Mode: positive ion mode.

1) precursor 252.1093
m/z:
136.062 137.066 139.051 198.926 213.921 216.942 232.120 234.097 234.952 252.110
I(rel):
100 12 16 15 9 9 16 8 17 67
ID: Ion C10H14N5O3+, likely [M+H]+ of C10H13N5O3; structure open. Estimated probability 0.91. It comes off at 0.4 min.
Annotated peaks: 136.062 C5H6N5+ | 139.051 C6H7N2O2+ | 234.097 C10H12N5O2+ (loss of H2O) | 252.110 C10H14N5O3+ (precursor)

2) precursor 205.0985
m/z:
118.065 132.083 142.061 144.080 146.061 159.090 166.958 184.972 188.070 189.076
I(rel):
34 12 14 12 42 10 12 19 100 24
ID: Ion C11H13N2O2+, likely [M+H]+ of C11H12N2O2; structure open. Class: Carboxylic acids and derivatives. Estimated probability 0.90. It comes off at 1.9 min.
Ranked candidates for C11H12N2O2 [M+H]+: Tryptophan, NC(Cc1c[nH]c2ccccc12)C(=O)O, p=0.35 | other, p=0.65
Annotated peaks: 118.065 C8H8N+ (loss of C3H5NO2) | 132.083 C9H10N+ (loss of C2H3NO2) | 144.080 C10H10N+ (loss of CH3NO2) | 146.061 C9H8NO+ (loss of C2H5NO) | 188.070 C11H10NO2+ (loss of NH3)

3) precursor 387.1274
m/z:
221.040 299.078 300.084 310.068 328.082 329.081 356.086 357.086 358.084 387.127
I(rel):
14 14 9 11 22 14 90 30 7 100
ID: [M+H]+, C22H18N4OS, c1cccc(Sc2ccc3c(C=Cc4ccccn4)[nH]nc3c2)c1C(=O)NC, Axitinib [level 2]. Belongs to Thioethers. It comes off at 3.9 min.
Annotated peaks: 300.084 C20H14NS+ (loss of C2H5N3O) | 310.068 C21H12NS+ (loss of CH7N3O) | 328.082 C21H14NOS+ (loss of CH5N3) | 356.086 C21H14N3OS+ (loss of CH5N) | 387.127 C22H19N4OS+ (precursor)

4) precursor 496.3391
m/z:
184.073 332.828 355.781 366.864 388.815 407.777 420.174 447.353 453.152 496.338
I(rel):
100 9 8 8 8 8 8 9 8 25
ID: Ion formula C24H51NO7P+; adduct and structure open. Class: Glycerophospholipids. Estimated probability 0.93. It comes off at 6.4 min.
Annotated peaks: 184.073 C5H15NO4P+ | 496.338 C24H51NO7P+ (precursor)

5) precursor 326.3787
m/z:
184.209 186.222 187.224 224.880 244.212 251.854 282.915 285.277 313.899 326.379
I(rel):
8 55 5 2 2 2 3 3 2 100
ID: Didecyl-dimethylammonium, CCCCCCCCCC[N+](C)(C)CCCCCCCCCC or a close isomer (C22H48N, [M]+). Class: Organonitrogen compounds. Estimated probability 1.00. It comes off at 8.4 min.
Ranked candidates for C22H48N [M]+: Didecyl-dimethylammonium, CCCCCCCCCC[N+](C)(C)CCCCCCCCCC, p=0.39 | other, p=0.61
Annotated peaks: 186.222 C12H28N+ | 326.379 C22H48N+ (precursor)

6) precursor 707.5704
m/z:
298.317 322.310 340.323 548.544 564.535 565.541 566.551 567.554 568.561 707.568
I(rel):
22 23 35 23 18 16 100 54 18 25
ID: Ion formula C38H80N2O7P+; adduct and structure open. Class: Organic phosphoric acids and derivatives. Estimated probability 0.96. It comes off at 8.6 min.
Annotated peaks: 322.310 C21H40NO+ | 340.323 C21H42NO2+ | 548.544 C36H70NO2+ | 564.535 C36H70NO3+ | 566.551 C36H72NO3+ | 707.568 C38H80N2O7P+ (precursor)

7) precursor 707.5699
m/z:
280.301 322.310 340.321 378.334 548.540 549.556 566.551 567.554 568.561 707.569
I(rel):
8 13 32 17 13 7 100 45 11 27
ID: [M+H]+ of PE-Cer 36:0;O3, C38H79N2O7P. Estimated probability 0.90. It comes off at 9.1 min.
Annotated peaks: 280.301 C19H38N+ | 322.310 C21H40NO+ | 340.321 C21H42NO2+ | 378.334 C24H44NO2+ | 548.540 C36H70NO2+ | 566.551 C36H72NO3+ | 707.569 C38H80N2O7P+ (precursor)

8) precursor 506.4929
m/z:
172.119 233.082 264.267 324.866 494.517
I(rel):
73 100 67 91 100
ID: Level 4: C33H64NO2+. It comes off at 10.8 min.
Annotated peaks: 264.267 C18H34N+

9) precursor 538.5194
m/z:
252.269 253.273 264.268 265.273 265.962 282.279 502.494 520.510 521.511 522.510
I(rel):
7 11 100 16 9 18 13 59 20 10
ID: [M+H]+ of Cer 18:1;O2/16:0, C34H67NO3 (rule-based lipid annotation). It comes off at 12.2 min.
Annotated peaks: 252.269 C17H34N+ | 264.268 C18H34N+ | 282.279 C18H36NO+ | 502.494 C34H64NO+ (loss of 2 H2O) | 520.510 C34H66NO2+ (loss of H2O)

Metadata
Mass spectrometer: maXis
This injection: clinical group: chronic periodontitis; method: C18 reversed-phase UPLC, maXis Q-TOF, positive ESI; time: month 3 (visit 3)
Project: Periodontitis
Tags: periodontitis
MassIVE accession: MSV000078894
